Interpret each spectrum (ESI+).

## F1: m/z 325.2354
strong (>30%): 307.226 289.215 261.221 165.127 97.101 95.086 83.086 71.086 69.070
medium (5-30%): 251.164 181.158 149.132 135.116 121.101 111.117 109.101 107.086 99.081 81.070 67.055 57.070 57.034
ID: Ion C19H33O4+, likely [M+H]+ of C19H32O4; structure open. (p = 0.90). Retention 19.4 min.
Peak formulas, by exact mass: 57.034 C3H5O+ | 57.070 C4H9+ | 67.055 C5H7+ | 69.070 C5H9+ | 71.086 C5H11+ | 81.070 C6H9+ | 83.086 C6H11+ | 95.086 C7H11+ | 97.101 C7H13+ | 99.081 C6H11O+ | 107.086 C8H11+ | 109.101 C8H13+ | 111.117 C8H15+ | 121.101 C9H13+ | 135.116 C10H15+ | 149.132 C11H17+ | 165.127 C11H17O+ | 181.158 C12H21O+ | 251.164 C15H23O3+ (C4H10O lost) | 261.221 C18H29O+ (CH2O2 + H2O lost) | 289.215 C19H29O2+ (2 H2O lost) | 307.226 C19H31O3+ (H2O lost)

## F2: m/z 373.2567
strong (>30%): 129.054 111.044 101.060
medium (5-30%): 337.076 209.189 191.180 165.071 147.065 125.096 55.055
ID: Ion C20H37O6+, likely [M+H]+ of C20H36O6; structure open. (p = 0.92). Retention 19.4 min.
Peak formulas, by exact mass: 55.055 C4H7+ | 101.060 C5H9O2+ | 111.044 C6H7O2+ | 125.096 C8H13O+ | 129.054 C6H9O3+ | 147.065 C6H11O4+ | 191.180 C14H23+ | 209.189 C14H25O+

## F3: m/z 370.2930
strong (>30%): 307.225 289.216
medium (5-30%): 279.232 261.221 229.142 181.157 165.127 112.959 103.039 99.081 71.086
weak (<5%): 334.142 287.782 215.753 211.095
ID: The ion is C21H40NO4+. (p = 0.99). Retention 19.4 min.
Peak formulas, by exact mass: 71.086 C5H11+ | 99.081 C6H11O+ | 103.039 C4H7O3+ | 165.127 C11H17O+ | 229.142 C12H21O4+ | 261.221 C18H29O+ | 279.232 C18H31O2+ (C3H9NO2 lost) | 289.216 C19H29O2+ (C2H11NO2 lost) | 307.225 C19H31O3+ (C2H9NO lost)

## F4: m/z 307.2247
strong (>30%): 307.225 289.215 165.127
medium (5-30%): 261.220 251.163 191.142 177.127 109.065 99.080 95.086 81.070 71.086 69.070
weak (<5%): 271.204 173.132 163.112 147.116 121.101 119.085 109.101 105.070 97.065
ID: The ion is C19H31O3+. (p = 1.00) Possibly an in-source product of F1. Retention 19.4 min.
Peak formulas, by exact mass: 69.070 C5H9+ | 71.086 C5H11+ | 81.070 C6H9+ | 95.086 C7H11+ | 97.065 C6H9O+ | 99.080 C6H11O+ | 105.070 C8H9+ | 109.065 C7H9O+ | 109.101 C8H13+ | 119.085 C9H11+ | 147.116 C11H15+ | 163.112 C11H15O+ | 165.127 C11H17O+ | 173.132 C13H17+ | 177.127 C12H17O+ | 191.142 C13H19O+ | 251.163 C15H23O3+ (C4H8 lost) | 261.220 C18H29O+ (CH2O2 lost) | 289.215 C19H29O2+ (H2O lost) | 307.225 precursor

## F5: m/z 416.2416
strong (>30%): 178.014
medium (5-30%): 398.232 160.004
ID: Ion C19H39NNaO5S+, likely [M+Na]+ of C19H39NO5S; structure open. Class: Fatty Acyls. (p = 0.98). Retention 19.4 min.
Peak formulas, by exact mass: 398.232 C19H37NNaO4S+ (H2O lost)

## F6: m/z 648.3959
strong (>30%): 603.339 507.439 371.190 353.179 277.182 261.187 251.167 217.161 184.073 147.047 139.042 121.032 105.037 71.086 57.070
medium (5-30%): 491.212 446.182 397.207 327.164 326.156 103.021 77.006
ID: Lipid: PC O-28:8 (C36H58NO7P, [M+H]+). Retention 19.5 min.
Peak formulas, by exact mass: 57.070 C4H9+ | 71.086 C5H11+ | 184.073 C5H15NO4P+ | 251.167 C18H21N+• | 277.182 C20H23N+•

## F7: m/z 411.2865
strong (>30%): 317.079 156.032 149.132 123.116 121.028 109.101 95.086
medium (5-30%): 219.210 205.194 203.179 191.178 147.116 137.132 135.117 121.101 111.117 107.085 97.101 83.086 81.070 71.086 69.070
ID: Ion C19H43N2O5S+, likely [M+NH4]+ of C19H39NO5S; structure open. This ion alone may not settle the call. (p = 0.91). Retention 19.5 min.
Peak formulas, by exact mass: 69.070 C5H9+ | 71.086 C5H11+ | 81.070 C6H9+ | 83.086 C6H11+ | 95.086 C7H11+ | 97.101 C7H13+ | 107.085 C8H11+ | 109.101 C8H13+ | 111.117 C8H15+ | 121.028 C7H5O2+ | 121.101 C9H13+ | 123.116 C9H15+ | 135.117 C10H15+ | 137.132 C10H17+ | 147.116 C11H15+ | 149.132 C11H17+ | 156.032 C3H10NO4S+ | 191.178 C14H23+ | 203.179 C15H23+ | 205.194 C15H25+ | 219.210 C16H27+

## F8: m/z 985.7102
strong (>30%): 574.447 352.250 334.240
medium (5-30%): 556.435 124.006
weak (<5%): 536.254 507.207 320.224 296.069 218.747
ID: No annotation. Retention 19.5 min.

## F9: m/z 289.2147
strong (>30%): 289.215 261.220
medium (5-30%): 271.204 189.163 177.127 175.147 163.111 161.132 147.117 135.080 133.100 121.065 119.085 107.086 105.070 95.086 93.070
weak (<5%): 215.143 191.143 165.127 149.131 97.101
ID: The ion is C19H29O2+. (p = 1.00). Retention 19.5 min.
Peak formulas, by exact mass: 93.070 C7H9+ | 95.086 C7H11+ | 97.101 C7H13+ | 105.070 C8H9+ | 107.086 C8H11+ | 119.085 C9H11+ | 121.065 C8H9O+ | 133.100 C10H13+ | 135.080 C9H11O+ | 147.117 C11H15+ | 149.131 C11H17+ | 161.132 C12H17+ | 163.111 C11H15O+ | 165.127 C11H17O+ | 177.127 C12H17O+ | 189.163 C14H21+ | 191.143 C13H19O+ (C6H10O lost) | 215.143 C15H19O+ (C4H10O lost) | 261.220 C18H29O+ (CO lost) | 271.204 C19H27O+ (H2O lost) | 289.215 precursor

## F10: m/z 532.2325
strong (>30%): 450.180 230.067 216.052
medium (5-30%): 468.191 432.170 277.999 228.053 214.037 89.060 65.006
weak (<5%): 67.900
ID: Not annotated. Retention 19.5 min.

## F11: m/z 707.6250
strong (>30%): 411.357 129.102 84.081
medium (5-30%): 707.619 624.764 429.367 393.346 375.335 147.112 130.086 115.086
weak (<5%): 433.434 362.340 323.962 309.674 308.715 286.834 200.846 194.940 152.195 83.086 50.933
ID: Ion C43H83N2O5+, likely [M+H]+ of C43H82N2O5; structure open. Class: Carboxylic acids and derivatives. (p = 0.93). Retention 19.7 min.
Peak formulas, by exact mass: 83.086 C6H11+ | 84.081 C5H10N+ | 115.086 C5H11N2O+ | 129.102 C6H13N2O+ | 130.086 C6H12NO2+ | 147.112 C6H15N2O2+ | 393.346 C24H45N2O2+ | 411.357 C24H47N2O3+ | 429.367 C24H49N2O4+

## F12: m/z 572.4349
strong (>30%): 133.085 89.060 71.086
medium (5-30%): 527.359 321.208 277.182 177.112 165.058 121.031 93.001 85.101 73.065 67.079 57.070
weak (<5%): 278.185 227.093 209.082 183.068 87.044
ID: Ion C28H62NO10+, likely [M+NH4]+ of C28H58O10; structure open. (p = 0.95). Retention 19.8 min.
Possible structures for C28H58O10 [M+NH4]+ (probability): CCCCCCCCCCOCCOCCOCCOCCOCCOCCOCCOCCOCCO 0.53 | CC(C)CCCCCCCOCCOCCOCCOCCOCCOCCOCCOCCOCCO 0.04 | not listed 0.43
Peak formulas, by exact mass: 57.070 C4H9+ | 71.086 C5H11+ | 73.065 C4H9O+ | 85.101 C6H13+ | 89.060 C4H9O2+ | 133.085 C6H13O3+ | 177.112 C8H17O4+

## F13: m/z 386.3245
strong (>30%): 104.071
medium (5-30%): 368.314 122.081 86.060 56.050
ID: The ion is C22H44NO4+. (p = 1.00). Retention 19.9 min.
Peak formulas, by exact mass: 56.050 C3H6N+ | 86.060 C4H8NO+ | 104.071 C4H10NO2+ | 122.081 C4H12NO3+ | 368.314 C22H42NO3+ (H2O lost)

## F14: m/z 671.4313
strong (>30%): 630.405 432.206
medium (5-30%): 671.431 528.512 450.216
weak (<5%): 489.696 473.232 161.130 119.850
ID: Unknown. Retention 19.9 min.

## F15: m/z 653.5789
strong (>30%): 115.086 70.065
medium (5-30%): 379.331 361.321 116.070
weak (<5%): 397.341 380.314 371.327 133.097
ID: Ion C39H77N2O5+, likely [M+H]+ of C39H76N2O5; structure open. Class: Carboxylic acids and derivatives. (p = 0.99). Retention 19.9 min.
Possible structures for C39H76N2O5 [M+H]+ (probability): CCCCCCCCCCCCCCCC(=O)OC(CCCCCCCCCCCCCCC)CC(=O)NC(CCCN)C(=O)O 0.45 | not listed 0.55
Peak formulas, by exact mass: 70.065 C4H8N+ | 115.086 C5H11N2O+ | 116.070 C5H10NO2+ | 379.331 C23H43N2O2+

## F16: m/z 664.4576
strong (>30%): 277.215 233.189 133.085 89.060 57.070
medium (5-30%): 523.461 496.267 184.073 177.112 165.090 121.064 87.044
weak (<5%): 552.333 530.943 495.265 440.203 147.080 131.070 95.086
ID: Ion C34H66NO11+, likely [M+NH4]+ of C34H62O11; structure open. (p = 0.96). Retention 20.0 min.
Possible structures for C34H62O11 [M+NH4]+ (probability): Oxtoxynol-10, CC(C)(C)CC(C)(C)c1ccc(OCCOCCOCCOCCOCCOCCOCCOCCOCCOCCO)cc1 0.48 | CCCCCCCCc1ccc(OCCOCCOCCOCCOCCOCCOCCOCCOCCOCCO)cc1 0.10 | not listed 0.42
Peak formulas, by exact mass: 57.070 C4H9+ | 87.044 C4H7O2+ | 89.060 C4H9O2+ | 95.086 C7H11+ | 121.064 C8H9O+ | 133.085 C6H13O3+ | 147.080 C10H11O+ | 165.090 C10H13O2+ | 177.112 C8H17O4+ | 184.073 C9H12O4+• | 233.189 C16H25O+ | 277.215 C18H29O2+

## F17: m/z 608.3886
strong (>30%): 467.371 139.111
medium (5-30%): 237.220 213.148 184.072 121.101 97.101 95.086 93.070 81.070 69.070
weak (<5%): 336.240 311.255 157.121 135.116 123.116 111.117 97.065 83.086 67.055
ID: The ion is C30H59NO9P+. (p = 0.95). Retention 20.0 min.
Peak formulas, by exact mass: 67.055 C5H7+ | 69.070 C5H9+ | 81.070 C6H9+ | 93.070 C7H9+ | 95.086 C7H11+ | 97.101 C7H13+ | 111.117 C8H15+ | 121.101 C9H13+ | 139.111 C9H15O+ | 184.072 C5H15NO4P+ | 213.148 C12H21O3+ | 237.220 C16H29O+ | 467.371 C28H51O5+

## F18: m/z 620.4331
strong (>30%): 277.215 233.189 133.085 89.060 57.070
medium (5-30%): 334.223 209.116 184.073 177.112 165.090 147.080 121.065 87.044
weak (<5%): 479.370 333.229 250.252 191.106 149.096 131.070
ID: Ion C32H62NO10+, likely [M+NH4]+ of C32H58O10; structure open. (p = 0.97). Retention 20.1 min.
Possible structures for C32H58O10 [M+NH4]+ (probability): Igepal CA, CC(C)(C)CC(C)(C)c1ccc(OCCOCCOCCOCCOCCOCCOCCOCCOCCO)cc1 0.48 | CCCCCCCCc1ccc(OCCOCCOCCOCCOCCOCCOCCOCCOCCO)cc1 0.10 | not listed 0.42
Peak formulas, by exact mass: 57.070 C4H9+ | 87.044 C4H7O2+ | 89.060 C4H9O2+ | 121.065 C8H9O+ | 133.085 C6H13O3+ | 147.080 C10H11O+ | 165.090 C10H13O2+ | 177.112 C8H17O4+ | 184.073 C9H12O4+• | 233.189 C16H25O+ | 277.215 C18H29O2+

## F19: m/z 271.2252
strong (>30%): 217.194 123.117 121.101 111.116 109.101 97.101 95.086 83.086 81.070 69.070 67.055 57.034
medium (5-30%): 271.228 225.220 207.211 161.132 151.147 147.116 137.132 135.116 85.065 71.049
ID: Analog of FA 18:2;O; mass difference -26.0157, -C2H2. (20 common, 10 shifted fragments) Ion C16H31O3+, neutral C16H30O3. Most simply C2H2 fewer, position undetermined. The link is tentative. Retention 20.2 min.
Peak formulas, by exact mass: 57.034 C3H5O+ | 67.055 C5H7+ | 69.070 C5H9+ | 71.049 C4H7O+ | 81.070 C6H9+ | 83.086 C6H11+ | 85.065 C5H9O+ | 95.086 C7H11+ | 97.101 C7H13+ | 109.101 C8H13+ | 111.116 C8H15+ | 121.101 C9H13+ | 123.117 C9H15+ | 135.116 C10H15+ | 137.132 C10H17+ | 147.116 C11H15+ | 271.228 precursor

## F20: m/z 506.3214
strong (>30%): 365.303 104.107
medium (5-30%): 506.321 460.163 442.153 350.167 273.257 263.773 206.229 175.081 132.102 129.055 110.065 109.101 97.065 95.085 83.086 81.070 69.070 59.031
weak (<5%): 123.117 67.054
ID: Fragments are those of a lysophosphatidylethanolamine. Mass fits LPE 20:2, C25H48NO7P, as [M+H]+. Double-bond position and branching are not determined. Retention 20.2 min.
Peak formulas, by exact mass: 67.054 C5H7+ | 69.070 C5H9+ | 81.070 C6H9+ | 83.086 C6H11+ | 95.085 C7H11+ | 97.065 C6H9O+ | 109.101 C8H13+ | 123.117 C9H15+ | 129.055 C6H9O3+ | 132.102 C6H14NO2+ | 273.257 C20H33+ | 506.321 precursor

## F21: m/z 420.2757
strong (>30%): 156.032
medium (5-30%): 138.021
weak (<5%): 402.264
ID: Ion C21H42NO5S+, likely [M+H]+ of C21H41NO5S; structure open. (p = 0.97). Retention 20.2 min.
Possible structures for C21H41NO5S [M+H]+ (probability): CCCCCCCCC=CCCCCCCCC(=O)NCC(O)CS(=O)(=O)O (in silico) 0.14 | not listed 0.86
Peak formulas, by exact mass: 138.021 C3H8NO3S+ | 156.032 C3H10NO4S+

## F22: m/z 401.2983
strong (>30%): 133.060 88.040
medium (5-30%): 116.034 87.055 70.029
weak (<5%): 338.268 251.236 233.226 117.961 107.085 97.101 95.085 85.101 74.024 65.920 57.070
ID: Ion C21H41N2O5+, likely [M+H]+ of C21H40N2O5; structure open. Class: Carboxylic acids and derivatives. (p = 1.00). Retention 20.2 min.
Possible structures for C21H40N2O5 [M+H]+ (probability): CCCCCCCCCCCCCCC(O)CC(=O)NC(CC(N)=O)C(=O)O (in silico) 0.19 | not listed 0.81
Peak formulas, by exact mass: 57.070 C4H9+ | 70.029 C3H4NO+ | 87.055 C3H7N2O+ | 88.040 C3H6NO2+ | 95.085 C7H11+ | 97.101 C7H13+ | 107.085 C8H11+ | 116.034 C4H6NO3+ | 133.060 C4H9N2O3+ | 251.236 C17H31O+ | 338.268 C20H36NO3+ (CH5NO2 lost)

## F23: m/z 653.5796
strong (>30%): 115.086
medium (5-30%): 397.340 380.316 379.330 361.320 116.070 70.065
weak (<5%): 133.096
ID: Ion C39H77N2O5+, likely [M+H]+ of C39H76N2O5; structure open. (p = 1.00). Retention 20.3 min.
Possible structures for C39H76N2O5 [M+H]+ (probability): CCCCCCCCCCCCCCCC(=O)OC(CCCCCCCCCCCCCCC)CC(=O)NC(CCCN)C(=O)O 0.45 | not listed 0.55
Peak formulas, by exact mass: 70.065 C4H8N+ | 115.086 C5H11N2O+ | 116.070 C5H10NO2+ | 380.316 C23H42NO3+ | 397.340 C23H45N2O3+

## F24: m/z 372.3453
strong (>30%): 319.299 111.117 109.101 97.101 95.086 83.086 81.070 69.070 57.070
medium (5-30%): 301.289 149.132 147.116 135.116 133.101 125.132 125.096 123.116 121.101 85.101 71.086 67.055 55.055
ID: The ion is C22H46NO3+. (p = 0.99). Retention 20.3 min.
Peak formulas, by exact mass: 55.055 C4H7+ | 57.070 C4H9+ | 67.055 C5H7+ | 69.070 C5H9+ | 71.086 C5H11+ | 81.070 C6H9+ | 83.086 C6H11+ | 85.101 C6H13+ | 95.086 C7H11+ | 97.101 C7H13+ | 109.101 C8H13+ | 111.117 C8H15+ | 121.101 C9H13+ | 123.116 C9H15+ | 125.096 C8H13O+ | 125.132 C9H17+ | 133.101 C10H13+ | 135.116 C10H15+ | 147.116 C11H15+ | 149.132 C11H17+ | 301.289 C22H37+ (H9NO3 lost) | 319.299 C22H39O+ (2 H2O + NH3 lost)

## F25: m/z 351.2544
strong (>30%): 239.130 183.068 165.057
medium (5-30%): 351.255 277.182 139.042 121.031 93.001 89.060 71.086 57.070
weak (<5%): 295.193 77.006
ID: Precursor ion composition C18H39O4S+; no structure assigned. Retention 20.3 min.
Peak formulas, by exact mass: 57.070 C4H9+ | 71.086 C5H11+ | 93.001 C2H5O2S+ | 121.031 C4H9O2S+ | 139.042 C4H11O3S+ | 165.057 C6H13O3S+ | 183.068 C6H15O4S+ | 239.130 C10H23O4S+ | 277.182 C14H29O3S+ (C4H10O lost) | 295.193 C14H31O4S+ (C4H8 lost) | 351.255 precursor

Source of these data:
Organism: Loktanella acticola
Instrument: Q Exactive Plus
Study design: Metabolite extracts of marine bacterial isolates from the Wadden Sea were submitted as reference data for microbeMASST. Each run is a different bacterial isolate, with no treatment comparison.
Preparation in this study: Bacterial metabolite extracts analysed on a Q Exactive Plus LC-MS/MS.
Material: bacterial metabolite extract
Setting: Wadden Sea isolate
Project: microbeMASST submission MPI Bremen
